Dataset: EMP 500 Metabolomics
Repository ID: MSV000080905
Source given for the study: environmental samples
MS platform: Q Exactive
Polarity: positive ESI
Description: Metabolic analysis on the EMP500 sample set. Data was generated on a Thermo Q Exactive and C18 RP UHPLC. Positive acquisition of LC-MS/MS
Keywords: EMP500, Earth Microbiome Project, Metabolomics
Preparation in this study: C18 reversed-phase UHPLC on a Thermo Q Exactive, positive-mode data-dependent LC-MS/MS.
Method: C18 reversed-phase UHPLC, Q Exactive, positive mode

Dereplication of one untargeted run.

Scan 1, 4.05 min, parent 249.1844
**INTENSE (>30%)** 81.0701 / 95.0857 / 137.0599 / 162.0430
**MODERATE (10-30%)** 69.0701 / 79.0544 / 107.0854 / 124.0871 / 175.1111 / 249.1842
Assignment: Ion formula C16H25O2+; adduct and structure open. Confidence 1.00.
Fragment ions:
249.1842 C16H25O2+ (precursor)
175.1111 C12H15O+ loss of C4H10O
137.0599 C8H9O2+
107.0854 C8H11+
95.0857 C7H11+
81.0701 C6H9+
79.0544 C6H7+
69.0701 C5H9+

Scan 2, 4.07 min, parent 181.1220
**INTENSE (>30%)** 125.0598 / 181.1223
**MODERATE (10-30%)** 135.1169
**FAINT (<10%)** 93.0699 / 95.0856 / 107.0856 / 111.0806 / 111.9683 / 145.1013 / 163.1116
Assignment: Ion C11H17O2+, likely [M+H]+ of C11H16O2; structure open. Confidence 0.93.
Fragment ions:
181.1223 C11H17O2+ (precursor)
163.1116 C11H15O+ loss of H2O
145.1013 C11H13+ loss of 2 H2O
135.1169 C10H15+ loss of CH2O2
125.0598 C7H9O2+ loss of C4H8
111.0806 C7H11O+ loss of C4H6O
107.0856 C8H11+ loss of C3H6O2
95.0856 C7H11+ loss of C4H6O2
93.0699 C7H9+ loss of C4H8O2

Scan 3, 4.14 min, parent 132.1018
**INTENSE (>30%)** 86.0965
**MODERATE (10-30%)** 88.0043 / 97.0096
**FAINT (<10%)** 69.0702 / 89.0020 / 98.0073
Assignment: Ion C6H14NO2+, likely [M+H]+ of C6H13NO2; structure open. Likely class: Carboxylic acids and derivatives. Confidence 1.00.
Fragment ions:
86.0965 C5H12N+ loss of CH2O2
69.0702 C5H9+ loss of CH5NO2
Possible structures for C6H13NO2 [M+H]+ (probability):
Leucine, CC(C)CC(N)C(=O)O (0.13)
Isoleucine, CCC(C)C(N)C(=O)O (0.06)
Norleucine, CCCCC(N)C(=O)O (0.04)
none of these (0.77)
